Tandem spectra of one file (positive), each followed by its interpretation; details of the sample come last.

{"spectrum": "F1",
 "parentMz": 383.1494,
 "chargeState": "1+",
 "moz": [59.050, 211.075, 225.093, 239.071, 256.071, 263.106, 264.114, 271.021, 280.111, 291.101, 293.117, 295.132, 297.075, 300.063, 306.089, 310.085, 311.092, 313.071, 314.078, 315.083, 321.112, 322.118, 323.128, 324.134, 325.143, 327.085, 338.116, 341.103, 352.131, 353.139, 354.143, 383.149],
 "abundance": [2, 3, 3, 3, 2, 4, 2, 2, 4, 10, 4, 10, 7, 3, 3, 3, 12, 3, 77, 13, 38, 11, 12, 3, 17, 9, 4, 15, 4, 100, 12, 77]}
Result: The ion is C22H23O6+. Confidence 1.00. Elutes at 12.7 min.
Peak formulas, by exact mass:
- 383.149 C22H23O6+ (precursor)
- 353.139 C21H21O5+ (loss of CH2O)
- 341.103 C19H17O6+ (loss of C3H6)
- 325.143 C20H21O4+ (loss of C2H2O2)
- 323.128 C20H19O4+ (loss of C2H4O2)
- 321.112 C20H17O4+ (loss of C2H6O2)
- 314.078 C17H14O6+•
- 311.092 C18H15O5+ (loss of C4H8O)
- 297.075 C17H13O5+ (loss of C5H10O)
- 293.117 C19H17O3+ (loss of C3H6O3)
- 291.101 C19H15O3+ (loss of C3H8O3)
- 263.106 C18H15O2+

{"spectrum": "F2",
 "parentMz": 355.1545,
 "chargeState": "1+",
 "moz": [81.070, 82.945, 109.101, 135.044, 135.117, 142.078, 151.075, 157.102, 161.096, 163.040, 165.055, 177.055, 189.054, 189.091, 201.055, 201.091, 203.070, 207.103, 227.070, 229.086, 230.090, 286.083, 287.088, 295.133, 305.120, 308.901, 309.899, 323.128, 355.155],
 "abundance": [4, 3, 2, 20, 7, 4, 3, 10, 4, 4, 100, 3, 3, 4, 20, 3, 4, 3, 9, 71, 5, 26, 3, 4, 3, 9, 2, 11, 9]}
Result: The ion is C21H23O5+. Confidence 0.95. Elutes at 12.4 min.
Peak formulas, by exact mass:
- 355.155 C21H23O5+ (precursor)
- 323.128 C20H19O4+ (loss of CH4O)
- 286.083 C16H14O5+•
- 229.086 C14H13O3+
- 227.070 C14H11O3+
- 201.055 C12H9O3+
- 189.091 C12H13O2+
- 165.055 C9H9O3+
- 161.096 C11H13O+
- 157.102 C12H13+
- 135.117 C10H15+
- 135.044 C8H7O2+

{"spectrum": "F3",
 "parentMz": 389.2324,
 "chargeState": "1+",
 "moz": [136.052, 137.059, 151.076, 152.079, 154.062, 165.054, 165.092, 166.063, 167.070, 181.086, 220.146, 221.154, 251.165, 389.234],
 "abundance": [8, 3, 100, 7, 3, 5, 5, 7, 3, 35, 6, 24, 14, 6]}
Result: The ion is C23H33O5+. Confidence 0.99. Elutes at 12.8 min.
Peak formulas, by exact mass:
- 389.234 C23H33O5+ (precursor)
- 251.165 C15H23O3+
- 221.154 C14H21O2+
- 181.086 C10H13O3+
- 165.092 C10H13O2+
- 165.054 C9H9O3+
- 151.076 C9H11O2+

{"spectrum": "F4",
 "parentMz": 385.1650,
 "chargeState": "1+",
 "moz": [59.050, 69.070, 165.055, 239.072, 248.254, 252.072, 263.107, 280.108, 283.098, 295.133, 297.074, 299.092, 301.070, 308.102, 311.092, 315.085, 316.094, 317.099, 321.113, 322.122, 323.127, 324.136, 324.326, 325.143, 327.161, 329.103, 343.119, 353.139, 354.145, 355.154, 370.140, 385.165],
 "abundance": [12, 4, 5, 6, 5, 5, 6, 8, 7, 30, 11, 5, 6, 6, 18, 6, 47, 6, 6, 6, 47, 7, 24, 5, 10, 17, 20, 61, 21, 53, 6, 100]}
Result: The ion is C22H25O6+. Confidence 1.00. Elutes at 12.8 min.
Peak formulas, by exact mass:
- 385.165 C22H25O6+ (precursor)
- 355.154 C21H23O5+ (loss of CH2O)
- 354.145 C21H22O5+•
- 353.139 C21H21O5+ (loss of CH4O)
- 343.119 C19H19O6+ (loss of C3H6)
- 329.103 C18H17O6+ (loss of C4H8)
- 325.143 C20H21O4+ (loss of C2H4O2)
- 324.136 C20H20O4+•
- 321.113 C20H17O4+ (loss of C2H8O2)
- 316.094 C17H16O6+•
- 311.092 C18H15O5+ (loss of C4H10O)
- 301.070 C16H13O6+ (loss of C6H12)
- 299.092 C17H15O5+ (loss of C5H10O)
- 295.133 C19H19O3+ (loss of C3H6O3)
- 283.098 C17H15O4+
- 263.107 C18H15O2+
- 165.055 C9H9O3+
- 69.070 C5H9+
- 59.050 C3H7O+

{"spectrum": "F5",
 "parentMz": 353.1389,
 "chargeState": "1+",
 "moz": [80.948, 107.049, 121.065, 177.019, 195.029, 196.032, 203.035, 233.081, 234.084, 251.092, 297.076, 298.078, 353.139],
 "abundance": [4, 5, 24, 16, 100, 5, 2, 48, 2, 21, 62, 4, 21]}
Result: The ion is C21H21O5+. Confidence 0.99. Elutes at 13.0 min.
Peak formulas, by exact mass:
- 353.139 C21H21O5+ (precursor)
- 297.076 C17H13O5+ (loss of C4H8)
- 251.092 C13H15O5+
- 233.081 C13H13O4+
- 195.029 C9H7O5+
- 177.019 C9H5O4+
- 121.065 C8H9O+
- 107.049 C7H7O+

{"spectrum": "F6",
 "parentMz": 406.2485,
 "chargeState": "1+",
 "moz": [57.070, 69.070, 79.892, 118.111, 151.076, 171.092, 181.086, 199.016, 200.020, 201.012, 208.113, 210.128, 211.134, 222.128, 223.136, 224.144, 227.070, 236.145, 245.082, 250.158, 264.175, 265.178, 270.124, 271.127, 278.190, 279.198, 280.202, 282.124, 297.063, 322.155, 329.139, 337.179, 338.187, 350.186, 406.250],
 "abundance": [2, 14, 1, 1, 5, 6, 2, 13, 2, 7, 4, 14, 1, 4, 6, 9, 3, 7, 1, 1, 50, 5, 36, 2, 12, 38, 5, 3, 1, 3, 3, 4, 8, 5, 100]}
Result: C25H32N3O2+; most likely C25H31N3O2 as [M+H]+. No structure assigned. Confidence 0.97. Elutes at 12.8 min.
Peak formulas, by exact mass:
- 406.250 C25H32N3O2+ (precursor)
- 350.186 C21H24N3O2+ (loss of C4H8)
- 338.187 C20H24N3O2+ (loss of C5H8)
- 322.155 C19H20N3O2+ (loss of C6H12)
- 282.124 C16H16N3O2+
- 279.198 C20H25N+•
- 278.190 C20H24N+
- 270.124 C15H16N3O2+
- 264.175 C19H22N+
- 224.144 C16H18N+
- 223.136 C16H17N+•
- 222.128 C16H16N+
- 210.128 C15H16N+
- 208.113 C15H14N+
- 171.092 C11H11N2+
- 151.076 C9H11O2+
- 69.070 C5H9+

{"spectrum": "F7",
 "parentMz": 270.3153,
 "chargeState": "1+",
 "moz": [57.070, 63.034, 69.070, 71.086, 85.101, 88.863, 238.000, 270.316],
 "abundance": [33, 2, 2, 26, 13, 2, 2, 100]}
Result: The ion is C18H40N+. Class: Organonitrogen compounds. Confidence 1.00. Elutes at 12.8 min.
Peak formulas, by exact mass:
- 270.316 C18H40N+ (precursor)
- 85.101 C6H13+
- 71.086 C5H11+
- 69.070 C5H9+
- 57.070 C4H9+

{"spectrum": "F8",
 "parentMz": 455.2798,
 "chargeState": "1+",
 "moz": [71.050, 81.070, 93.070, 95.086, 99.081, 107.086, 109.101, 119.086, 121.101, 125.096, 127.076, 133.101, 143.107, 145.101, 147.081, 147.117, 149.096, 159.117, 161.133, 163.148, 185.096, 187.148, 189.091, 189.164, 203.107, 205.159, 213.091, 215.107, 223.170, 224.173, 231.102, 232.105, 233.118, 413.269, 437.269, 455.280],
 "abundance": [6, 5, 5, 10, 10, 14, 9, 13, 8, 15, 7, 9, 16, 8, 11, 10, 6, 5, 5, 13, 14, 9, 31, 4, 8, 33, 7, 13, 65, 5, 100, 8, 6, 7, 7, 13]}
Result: The ion is C28H39O5+. Confidence 1.00. Elutes at 12.4 min.
Peak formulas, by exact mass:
- 455.280 C28H39O5+ (precursor)
- 437.269 C28H37O4+ (loss of H2O)
- 413.269 C26H37O4+ (loss of C2H2O)
- 233.118 C14H17O3+
- 231.102 C14H15O3+
- 223.170 C14H23O2+
- 215.107 C14H15O2+
- 213.091 C14H13O2+
- 205.159 C14H21O+
- 203.107 C13H15O2+
- 189.164 C14H21+
- 189.091 C12H13O2+
- 187.148 C14H19+
- 185.096 C13H13O+
- 163.148 C12H19+
- 161.133 C12H17+
- 159.117 C12H15+
- 149.096 C10H13O+
- 147.117 C11H15+
- 147.081 C10H11O+
- 145.101 C11H13+
- 143.107 C8H15O2+
- 133.101 C10H13+
- 127.076 C7H11O2+
- 125.096 C8H13O+
- 121.101 C9H13+
- 119.086 C9H11+
- 109.101 C8H13+
- 107.086 C8H11+
- 99.081 C6H11O+
- 95.086 C7H11+
- 93.070 C7H9+
- 81.070 C6H9+
- 71.050 C4H7O+

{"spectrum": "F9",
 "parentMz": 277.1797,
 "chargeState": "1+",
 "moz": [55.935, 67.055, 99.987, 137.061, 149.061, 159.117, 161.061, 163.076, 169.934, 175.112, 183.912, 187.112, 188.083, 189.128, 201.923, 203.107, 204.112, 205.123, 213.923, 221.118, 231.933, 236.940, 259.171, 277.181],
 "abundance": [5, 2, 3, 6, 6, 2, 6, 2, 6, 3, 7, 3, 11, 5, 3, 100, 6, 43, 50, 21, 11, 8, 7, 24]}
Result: The ion is C17H25O3+. May be an in-source fragment. Confidence 0.99. Elutes at 12.6 min.
Peak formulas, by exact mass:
- 277.181 C17H25O3+ (precursor)
- 221.118 C13H17O3+ (loss of C4H8)
- 205.123 C13H17O2+ (loss of C4H8O)
- 203.107 C13H15O2+ (loss of C4H10O)
- 189.128 C13H17O+ (loss of C4H8O2)
- 188.083 C12H12O2+•
- 161.061 C10H9O2+
- 149.061 C9H9O2+
- 137.061 C8H9O2+

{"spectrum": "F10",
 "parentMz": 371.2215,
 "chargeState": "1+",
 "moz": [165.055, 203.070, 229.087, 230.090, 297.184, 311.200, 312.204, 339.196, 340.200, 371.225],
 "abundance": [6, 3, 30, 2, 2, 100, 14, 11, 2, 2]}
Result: The ion is C23H31O4+. Confidence 0.93. Elutes at 12.7 min.
Peak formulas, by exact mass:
- 371.225 C23H31O4+ (precursor)
- 339.196 C22H27O3+ (loss of CH4O)
- 311.200 C21H27O2+ (loss of C2H4O2)
- 229.087 C14H13O3+
- 165.055 C9H9O3+

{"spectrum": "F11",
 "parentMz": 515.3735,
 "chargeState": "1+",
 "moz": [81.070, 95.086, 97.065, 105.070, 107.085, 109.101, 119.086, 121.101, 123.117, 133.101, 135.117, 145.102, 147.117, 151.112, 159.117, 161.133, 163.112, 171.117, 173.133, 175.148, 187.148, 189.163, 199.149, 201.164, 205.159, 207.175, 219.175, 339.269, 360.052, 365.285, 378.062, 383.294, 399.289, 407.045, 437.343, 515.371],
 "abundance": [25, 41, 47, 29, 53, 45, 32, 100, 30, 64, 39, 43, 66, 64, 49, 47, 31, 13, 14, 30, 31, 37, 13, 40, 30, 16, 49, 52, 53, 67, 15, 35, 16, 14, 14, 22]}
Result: C32H51O5+; most likely C32H50O5 as [M+H]+. No structure assigned. Class: Prenol lipids. Confidence 0.84. Elutes at 12.3 min.
Peak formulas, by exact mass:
- 515.371 C32H51O5+ (precursor)
- 437.343 C30H45O2+ (loss of C2H6O3)
- 399.289 C26H39O3+
- 383.294 C26H39O2+
- 365.285 C26H37O+
- 339.269 C24H35O+
- 219.175 C15H23O+
- 207.175 C14H23O+
- 205.159 C14H21O+
- 201.164 C15H21+
- 199.149 C15H19+
- 189.163 C14H21+
- 187.148 C14H19+
- 175.148 C13H19+
- 173.133 C13H17+
- 171.117 C13H15+
- 163.112 C11H15O+
- 161.133 C12H17+
- 159.117 C12H15+
- 151.112 C10H15O+
- 147.117 C11H15+
- 145.102 C11H13+
- 135.117 C10H15+
- 133.101 C10H13+
- 123.117 C9H15+
- 121.101 C9H13+
- 119.086 C9H11+
- 109.101 C8H13+
- 107.085 C8H11+
- 105.070 C8H9+
- 97.065 C6H9O+
- 95.086 C7H11+
- 81.070 C6H9+
Possible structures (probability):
- 6% Alisol B 23-acetate, CC(=O)OC(CC(C)C1=C2CC(O)C3C4(C)CCC(=O)C(C)(C)C4CCC3(C)C2(C)CC1)C1OC1(C)C as [M+H]+
- 6% alisol A 24-acetate, CC(=O)OC(C(O)CC(C)C1=C2CC(O)C3C4(C)CCC(=O)C(C)(C)C4CCC3(C)C2(C)CC1)C(C)(C)O as [M+H-H2O]+
- 88% other

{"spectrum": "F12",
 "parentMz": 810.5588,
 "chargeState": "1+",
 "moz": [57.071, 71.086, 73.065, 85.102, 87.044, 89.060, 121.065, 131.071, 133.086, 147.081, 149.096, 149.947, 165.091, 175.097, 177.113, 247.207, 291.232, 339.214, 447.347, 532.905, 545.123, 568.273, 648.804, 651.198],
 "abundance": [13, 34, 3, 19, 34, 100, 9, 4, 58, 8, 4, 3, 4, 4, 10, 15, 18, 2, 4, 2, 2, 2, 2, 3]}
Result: C41H80NO14+; most likely C41H76O14 as [M+NH4]+. No structure assigned. Class: Phenol ethers. Confidence 0.93. Elutes at 12.7 min.
Peak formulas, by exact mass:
- 291.232 C19H31O2+
- 247.207 C17H27O+
- 177.113 C8H17O4+
- 175.097 C8H15O4+
- 149.096 C10H13O+
- 147.081 C10H11O+
- 133.086 C6H13O3+
- 131.071 C6H11O3+
- 121.065 C8H9O+
- 89.060 C4H9O2+
- 87.044 C4H7O2+
- 85.102 C6H13+
- 71.086 C5H11+
- 57.071 C4H9+
Possible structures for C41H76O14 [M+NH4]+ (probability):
- 46% CCCCCCCCCc1ccc(OCCOCCOCCOCCOCCOCCOCCOCCOCCOCCOCCOCCOCCO)cc1
- 7% CCCCCCC(C)(C)c1ccc(OCCOCCOCCOCCOCCOCCOCCOCCOCCOCCOCCOCCOCCO)cc1
- 5% CCC(C)CCC(CC)c1ccc(OCCOCCOCCOCCOCCOCCOCCOCCOCCOCCOCCOCCOCCO)cc1
- 4% CCCCCC(C)(CC)c1ccc(OCCOCCOCCOCCOCCOCCOCCOCCOCCOCCOCCOCCOCCO)cc1
- 38% other

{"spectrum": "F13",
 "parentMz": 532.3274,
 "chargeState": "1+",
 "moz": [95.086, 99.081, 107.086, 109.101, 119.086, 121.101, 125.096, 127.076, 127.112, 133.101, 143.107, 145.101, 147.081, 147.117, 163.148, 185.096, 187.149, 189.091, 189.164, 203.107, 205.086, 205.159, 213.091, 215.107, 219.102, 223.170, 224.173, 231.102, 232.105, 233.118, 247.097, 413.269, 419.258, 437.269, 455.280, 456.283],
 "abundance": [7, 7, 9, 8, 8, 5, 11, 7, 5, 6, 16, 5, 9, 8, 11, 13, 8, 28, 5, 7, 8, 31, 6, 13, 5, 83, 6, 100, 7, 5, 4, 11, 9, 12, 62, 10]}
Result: C30H46NO7+; most likely C30H42O7 as [M+NH4]+. No structure assigned. Confidence 0.99. Elutes at 12.4 min.
Peak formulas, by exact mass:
- 455.280 C28H39O5+ (loss of C2H7NO2)
- 437.269 C28H37O4+ (loss of C2H9NO3)
- 419.258 C28H35O3+
- 413.269 C26H37O4+
- 247.097 C14H15O4+
- 233.118 C14H17O3+
- 231.102 C14H15O3+
- 223.170 C14H23O2+
- 219.102 C13H15O3+
- 215.107 C14H15O2+
- 213.091 C14H13O2+
- 205.159 C14H21O+
- 205.086 C12H13O3+
- 203.107 C13H15O2+
- 189.164 C14H21+
- 189.091 C12H13O2+
- 187.149 C14H19+
- 185.096 C13H13O+
- 163.148 C12H19+
- 147.117 C11H15+
- 147.081 C10H11O+
- 145.101 C11H13+
- 143.107 C8H15O2+
- 133.101 C10H13+
- 127.112 C8H15O+
- 127.076 C7H11O2+
- 125.096 C8H13O+
- 121.101 C9H13+
- 119.086 C9H11+
- 109.101 C8H13+
- 107.086 C8H11+
- 99.081 C6H11O+
- 95.086 C7H11+
Possible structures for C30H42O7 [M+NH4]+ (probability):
- 43% Stemphone C, CC=C(C)C(OC(C)=O)C(C)C1=CC(=O)C2=C(OC3(C)CCC4OC(C(C)(C)O)CCC4(C)C3C2)C1=O
- 6% Anhydrocochlioquinone A, CCC(C)C(OC(C)=O)C(C)C1=CC(=O)C2=C(OC3C(=C2)C2(C)CCC(C(C)(C)O)OC2CC3C)C1=O
- 51% other

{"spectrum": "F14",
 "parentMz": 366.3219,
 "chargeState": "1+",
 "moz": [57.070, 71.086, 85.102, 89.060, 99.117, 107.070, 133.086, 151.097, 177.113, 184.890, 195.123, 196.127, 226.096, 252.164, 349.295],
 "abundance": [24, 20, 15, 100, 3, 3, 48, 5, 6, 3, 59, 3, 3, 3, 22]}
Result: C19H44NO5+; most likely C19H40O5 as [M+NH4]+. No structure assigned. Confidence 0.99. Elutes at 12.5 min.
Peak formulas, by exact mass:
- 349.295 C19H41O5+ (loss of NH3)
- 195.123 C8H19O5+
- 151.097 C6H15O4+
- 85.102 C6H13+
- 71.086 C5H11+
- 57.070 C4H9+
Possible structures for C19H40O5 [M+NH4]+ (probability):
- 50% 2-[2-[2-(2-undecoxyethoxy)ethoxy]ethoxy]ethanol, CCCCCCCCCCCOCCOCCOCCOCCO
- 4% 2-[2-[2-[2-(9-methyldecoxy)ethoxy]ethoxy]ethoxy]ethanol, CC(C)CCCCCCCCOCCOCCOCCOCCO
- 46% other

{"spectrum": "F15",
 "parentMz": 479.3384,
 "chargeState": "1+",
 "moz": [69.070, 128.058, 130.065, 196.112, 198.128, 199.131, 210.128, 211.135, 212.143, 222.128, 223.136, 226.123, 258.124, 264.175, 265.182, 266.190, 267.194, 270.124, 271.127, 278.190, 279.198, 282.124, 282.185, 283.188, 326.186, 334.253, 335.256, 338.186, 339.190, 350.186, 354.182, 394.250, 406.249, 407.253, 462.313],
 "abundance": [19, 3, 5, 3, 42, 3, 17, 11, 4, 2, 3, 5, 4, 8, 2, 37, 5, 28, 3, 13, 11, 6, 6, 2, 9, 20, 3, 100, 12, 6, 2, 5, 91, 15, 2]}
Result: C29H43N4O2+; most likely C29H39N3O2 as [M+NH4]+. No structure assigned. Confidence 0.94. Elutes at 12.7 min.
Peak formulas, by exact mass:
- 406.249 C25H32N3O2+ (loss of C4H11N)
- 394.250 C24H32N3O2+ (loss of C5H11N)
- 350.186 C21H24N3O2+
- 338.186 C20H24N3O2+
- 334.253 C24H32N+
- 326.186 C19H24N3O2+
- 282.185 C19H24NO+
- 282.124 C16H16N3O2+
- 279.198 C20H25N+•
- 278.190 C20H24N+
- 270.124 C15H16N3O2+
- 266.190 C19H24N+
- 264.175 C19H22N+
- 226.123 C15H16NO+
- 212.143 C15H18N+
- 211.135 C15H17N+•
- 210.128 C15H16N+
- 198.128 C14H16N+
- 130.065 C9H8N+
- 69.070 C5H9+
Possible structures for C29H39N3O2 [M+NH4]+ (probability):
- 16% echinulin, C=CC(C)(C)c1[nH]c2c(CC=C(C)C)cc(CC=C(C)C)cc2c1CC1N=C(O)C(C)N=C1O
- 84% other

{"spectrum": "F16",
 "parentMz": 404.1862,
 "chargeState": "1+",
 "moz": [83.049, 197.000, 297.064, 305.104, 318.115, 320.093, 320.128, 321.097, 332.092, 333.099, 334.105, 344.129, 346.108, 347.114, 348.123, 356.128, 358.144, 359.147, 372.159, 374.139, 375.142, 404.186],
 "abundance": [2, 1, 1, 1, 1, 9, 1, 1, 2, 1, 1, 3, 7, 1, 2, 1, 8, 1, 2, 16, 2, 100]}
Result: The ion is C25H26NO4+. Confidence 0.95. Elutes at 12.6 min.
Peak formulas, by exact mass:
- 404.186 C25H26NO4+ (precursor)
- 374.139 C23H20NO4+ (loss of C2H6)
- 372.159 C24H22NO3+ (loss of CH4O)
- 358.144 C23H20NO3+ (loss of C2H6O)
- 348.123 C21H18NO4+ (loss of C4H8)
- 346.108 C21H16NO4+ (loss of C4H10)
- 344.129 C22H18NO3+ (loss of C3H8O)
- 332.092 C20H14NO4+ (loss of C5H12)
- 320.128 C20H18NO3+ (loss of C5H8O)
- 320.093 C19H14NO4+ (loss of C6H12)
- 83.049 C5H7O+
Possible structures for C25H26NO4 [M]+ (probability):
- 18% COc1ccc2c(CC=C(C)C)c3[n+](cc2c1OC)CCc1cc2c(cc1-3)OCO2
- 82% other

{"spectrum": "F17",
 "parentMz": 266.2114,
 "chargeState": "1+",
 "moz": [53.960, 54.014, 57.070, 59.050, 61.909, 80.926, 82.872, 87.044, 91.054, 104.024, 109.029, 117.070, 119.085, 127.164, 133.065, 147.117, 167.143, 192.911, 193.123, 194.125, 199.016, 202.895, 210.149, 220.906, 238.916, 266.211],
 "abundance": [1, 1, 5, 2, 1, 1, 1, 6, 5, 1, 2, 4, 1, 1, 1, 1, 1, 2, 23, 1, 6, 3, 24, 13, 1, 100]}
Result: C16H28NO2+; most likely C16H27NO2 as [M+H]+. No structure assigned. Confidence 0.91. Elutes at 12.9 min.
Peak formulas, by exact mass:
- 266.211 C16H28NO2+ (precursor)
- 210.149 C12H20NO2+ (loss of C4H8)
- 193.123 C12H17O2+ (loss of C4H11N)
- 167.143 C11H19O+ (loss of C5H9NO)
- 147.117 C11H15+
- 133.065 C9H9O+
- 119.085 C9H11+
- 117.070 C9H9+
- 109.029 C6H5O2+
- 91.054 C7H7+
- 87.044 C4H7O2+
- 59.050 C3H7O+
- 57.070 C4H9+

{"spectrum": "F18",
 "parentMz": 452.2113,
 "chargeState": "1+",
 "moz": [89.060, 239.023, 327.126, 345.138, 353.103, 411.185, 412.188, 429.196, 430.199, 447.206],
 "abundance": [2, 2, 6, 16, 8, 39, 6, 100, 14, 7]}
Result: No confident match or formula. Elutes at 12.5 min.

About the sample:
MS platform: Q-Exactive plus
Sample metadata: run type: standard; material: NIH standard mixture; dose: concentration level 1; method: MS1 resolution 35K, TOP4
Title: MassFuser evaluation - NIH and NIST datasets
